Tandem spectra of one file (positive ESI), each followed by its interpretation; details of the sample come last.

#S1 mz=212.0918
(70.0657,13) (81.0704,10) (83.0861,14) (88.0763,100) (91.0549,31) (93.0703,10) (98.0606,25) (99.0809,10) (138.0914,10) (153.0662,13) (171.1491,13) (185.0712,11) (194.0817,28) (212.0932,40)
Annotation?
Assigned ions: 194.0817 C10H12NO3+, 91.0549 C7H7+, 88.0763 C4H10NO+. Ion formula C10H14NO4+; adduct and structure open. tR 17.9 min.

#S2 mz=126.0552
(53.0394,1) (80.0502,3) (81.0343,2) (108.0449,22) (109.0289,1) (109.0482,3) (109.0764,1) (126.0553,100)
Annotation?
Main product ions: 108.0449 C6H6NO+, 81.0343 C5H5O+, 80.0502 C5H6N+. Ion formula C6H8NO2+; adduct and structure open. tR 17.9 min.

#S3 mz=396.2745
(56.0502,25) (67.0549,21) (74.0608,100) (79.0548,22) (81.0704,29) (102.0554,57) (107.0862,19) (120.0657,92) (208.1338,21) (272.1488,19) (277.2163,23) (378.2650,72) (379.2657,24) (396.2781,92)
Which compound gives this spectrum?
Likely formula C22H37NO5 ([M+H]+, ion C22H38NO5+). Likely class: Carboxylic acids and derivatives. tR 17.9 min.

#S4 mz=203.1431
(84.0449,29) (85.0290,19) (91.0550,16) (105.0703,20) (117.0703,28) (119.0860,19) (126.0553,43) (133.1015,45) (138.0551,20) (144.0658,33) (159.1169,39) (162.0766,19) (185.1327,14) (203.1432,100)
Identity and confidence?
Peaks explained: 159.1169 C12H15+, 133.1015 C10H13+. Ion formula C14H19O+; adduct and structure open. tR 17.9 min.

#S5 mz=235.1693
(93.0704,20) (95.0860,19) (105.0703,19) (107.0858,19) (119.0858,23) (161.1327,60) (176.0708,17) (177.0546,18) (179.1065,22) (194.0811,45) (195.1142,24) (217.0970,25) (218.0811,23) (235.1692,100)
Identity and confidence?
Fragments: 179.1065 C11H15O2+, 161.1327 C12H17+, 119.0858 C9H11+, 107.0858 C8H11+, 105.0703 C8H9+, 93.0704 C7H9+. Ion formula C15H23O2+; adduct and structure open. tR 17.9 min.

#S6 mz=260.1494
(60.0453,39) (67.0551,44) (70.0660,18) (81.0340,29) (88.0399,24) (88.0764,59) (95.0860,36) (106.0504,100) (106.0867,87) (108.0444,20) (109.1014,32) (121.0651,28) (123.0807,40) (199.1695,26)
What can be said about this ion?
Peaks explained: 123.0807 C8H11O+, 106.0867 C4H12NO2+, 106.0504 C3H8NO3+, 88.0764 C4H10NO+, 67.0551 C5H7+, 60.0453 C2H6NO+. Likely formula C12H21NO5 ([M+H]+, ion C12H22NO5+). tR 18.0 min.

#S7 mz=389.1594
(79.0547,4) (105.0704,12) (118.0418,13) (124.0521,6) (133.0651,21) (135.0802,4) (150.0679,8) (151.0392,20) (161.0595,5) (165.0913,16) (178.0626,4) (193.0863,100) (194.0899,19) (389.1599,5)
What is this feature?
Ion formula C21H25O7+; adduct and structure open. tR 18.0 min.

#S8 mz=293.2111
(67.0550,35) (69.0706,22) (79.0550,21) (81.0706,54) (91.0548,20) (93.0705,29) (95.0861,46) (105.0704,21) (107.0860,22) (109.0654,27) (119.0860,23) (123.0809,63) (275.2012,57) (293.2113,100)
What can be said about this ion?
Fragment formulas: 275.2012 C18H27O2+, 123.0809 C8H11O+, 95.0861 C7H11+, 93.0705 C7H9+, 81.0706 C6H9+, 67.0550 C5H7+. Ion formula C18H29O3+; adduct and structure open. Likely class: Fatty Acyls. tR 18.1 min.

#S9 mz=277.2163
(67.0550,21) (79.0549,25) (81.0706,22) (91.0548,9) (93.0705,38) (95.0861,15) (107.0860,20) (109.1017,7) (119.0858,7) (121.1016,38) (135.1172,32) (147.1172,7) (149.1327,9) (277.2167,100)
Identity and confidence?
Assigned ions: 135.1172 C10H15+, 121.1016 C9H13+, 93.0705 C7H9+, 79.0549 C6H7+. Ion formula C18H29O2+; adduct and structure open. tR 18.1 min.

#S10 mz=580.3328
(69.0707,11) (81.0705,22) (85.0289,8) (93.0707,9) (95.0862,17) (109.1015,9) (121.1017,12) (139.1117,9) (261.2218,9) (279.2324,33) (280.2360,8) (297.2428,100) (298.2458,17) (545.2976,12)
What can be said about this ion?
Assigned ions: 297.2428 C18H33O3+, 279.2324 C18H31O2+, 95.0862 C7H11+, 81.0705 C6H9+. Likely formula C27H46O12 ([M+NH4]+, ion C27H50NO12+). tR 18.2 min.

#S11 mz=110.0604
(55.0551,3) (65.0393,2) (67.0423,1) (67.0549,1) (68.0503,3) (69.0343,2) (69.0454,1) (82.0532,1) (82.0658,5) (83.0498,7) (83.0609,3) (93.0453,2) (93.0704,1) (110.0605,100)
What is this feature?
Fragments: 83.0498 C5H7O+, 82.0658 C5H8N+, 69.0343 C4H5O+, 68.0503 C4H6N+, 65.0393 C5H5+, 55.0551 C4H7+. Ion formula C6H8NO+; adduct and structure open. tR 18.2 min.

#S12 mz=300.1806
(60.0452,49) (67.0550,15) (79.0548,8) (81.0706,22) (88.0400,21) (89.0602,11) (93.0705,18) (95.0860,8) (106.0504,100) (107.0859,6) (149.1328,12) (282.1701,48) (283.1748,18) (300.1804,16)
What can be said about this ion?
Peaks explained: 106.0504 C3H8NO3+, 60.0452 C2H6NO+. Ion formula C15H26NO5+; adduct and structure open. tR 18.2 min.

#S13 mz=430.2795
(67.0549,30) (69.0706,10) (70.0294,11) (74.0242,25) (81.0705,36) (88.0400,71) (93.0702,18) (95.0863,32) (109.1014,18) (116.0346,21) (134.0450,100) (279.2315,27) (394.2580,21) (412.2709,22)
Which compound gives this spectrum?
Assigned ions: 134.0450 C4H8NO4+, 95.0863 C7H11+, 88.0400 C3H6NO2+, 81.0705 C6H9+, 74.0242 C2H4NO2+, 67.0549 C5H7+. Likely formula C22H39NO7 ([M+H]+, ion C22H40NO7+). Likely class: Carboxylic acids and derivatives. tR 18.3 min.

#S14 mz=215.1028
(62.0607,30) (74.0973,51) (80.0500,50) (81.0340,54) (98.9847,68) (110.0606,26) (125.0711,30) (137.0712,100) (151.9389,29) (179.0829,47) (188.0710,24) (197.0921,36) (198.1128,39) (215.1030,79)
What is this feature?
Likely formula C9H14N2O4 ([M+H]+, ion C9H15N2O4+). Likely class: Diazines. tR 18.3 min.
Structure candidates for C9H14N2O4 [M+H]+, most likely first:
- 1-(5-methylpyrazin-2-yl)butane-1,2,3,4-tetrol, Cc1cnc(C(O)C(O)C(O)CO)cn1: 7%
- 1-(6-methylpyrazin-2-yl)butane-1,2,3,4-tetrol, Cc1cncc(C(O)C(O)C(O)CO)n1: 7%
- none of these: 86%

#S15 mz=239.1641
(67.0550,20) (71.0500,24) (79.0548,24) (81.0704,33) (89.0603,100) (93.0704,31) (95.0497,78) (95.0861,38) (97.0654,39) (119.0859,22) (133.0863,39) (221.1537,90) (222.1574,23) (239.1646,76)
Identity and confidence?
Main product ions: 221.1537 C14H21O2+, 97.0654 C6H9O+, 95.0497 C6H7O+. Ion formula C14H23O3+; adduct and structure open. tR 18.3 min.

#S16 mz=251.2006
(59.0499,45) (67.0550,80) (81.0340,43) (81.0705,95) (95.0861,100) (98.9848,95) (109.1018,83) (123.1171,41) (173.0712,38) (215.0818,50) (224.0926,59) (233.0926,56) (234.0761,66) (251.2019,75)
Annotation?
Fragment formulas: 109.1018 C8H13+, 95.0861 C7H11+, 81.0705 C6H9+, 67.0550 C5H7+. Ion formula C16H27O2+; adduct and structure open. tR 18.3 min.

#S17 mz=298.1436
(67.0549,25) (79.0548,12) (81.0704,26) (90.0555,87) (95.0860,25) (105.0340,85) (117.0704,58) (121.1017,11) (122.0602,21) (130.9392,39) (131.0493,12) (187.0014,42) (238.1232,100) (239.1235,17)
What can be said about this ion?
Likely formula C18H19NO3 ([M+H]+, ion C18H20NO3+). Likely class: Benzene and substituted derivatives. tR 18.3 min.
Structure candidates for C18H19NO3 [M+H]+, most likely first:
- [(2S)-2-benzamido-3-phenylpropyl] acetate, CC(=O)OCC(Cc1ccccc1)NC(=O)c1ccccc1 (in silico): 22%
- none of these: 78%

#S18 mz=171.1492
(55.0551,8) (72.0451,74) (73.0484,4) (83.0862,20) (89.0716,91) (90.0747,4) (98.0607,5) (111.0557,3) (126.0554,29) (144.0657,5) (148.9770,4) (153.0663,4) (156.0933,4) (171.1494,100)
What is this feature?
Peaks explained: 89.0716 C3H9N2O+, 72.0451 C3H6NO+. Likely formula C9H18N2O ([M+H]+, ion C9H19N2O+). tR 18.4 min.
Structure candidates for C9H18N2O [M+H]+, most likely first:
- 3-Cyclohexyl-1,1-dimethylurea, CN(C)C(=O)NC1CCCCC1: 20%
- none of these: 80%

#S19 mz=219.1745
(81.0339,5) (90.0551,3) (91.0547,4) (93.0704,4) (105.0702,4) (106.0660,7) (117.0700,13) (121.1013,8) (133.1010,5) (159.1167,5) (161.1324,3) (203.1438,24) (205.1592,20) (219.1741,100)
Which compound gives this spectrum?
Peaks explained: 205.1592 C14H21O+, 203.1438 C14H19O+, 159.1167 C12H15+, 121.1013 C9H13+, 117.0700 C9H9+, 81.0339 C5H5O+. Ion formula C15H23O+; adduct and structure open. tR 18.4 min.
Structure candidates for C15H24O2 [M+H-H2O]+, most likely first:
- 3,5-Di-tert-butyl-4-hydroxybenzyl alcohol, CC(C)(C)c1cc(CO)cc(C(C)(C)C)c1O: 7%
- 2,6-di-tert-butyl-4-methoxyphenol, COc1cc(C(C)(C)C)c(O)c(C(C)(C)C)c1: 4%
- none of these: 89%

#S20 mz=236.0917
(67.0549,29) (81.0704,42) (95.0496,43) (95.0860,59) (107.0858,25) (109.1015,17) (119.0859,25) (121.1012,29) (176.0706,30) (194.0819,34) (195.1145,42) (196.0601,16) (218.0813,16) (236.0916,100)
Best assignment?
Main product ions: 194.0819 C10H12NO3+, 176.0706 C10H10NO2+, 121.1012 C9H13+, 95.0860 C7H11+, 95.0496 C6H7O+, 81.0704 C6H9+. Ion formula C12H14NO4+; adduct and structure open. tR 18.4 min.

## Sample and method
Organism or sample type: Cyrtopodium glutiniferum
Acquired on: Q Exactive Plus
Preparation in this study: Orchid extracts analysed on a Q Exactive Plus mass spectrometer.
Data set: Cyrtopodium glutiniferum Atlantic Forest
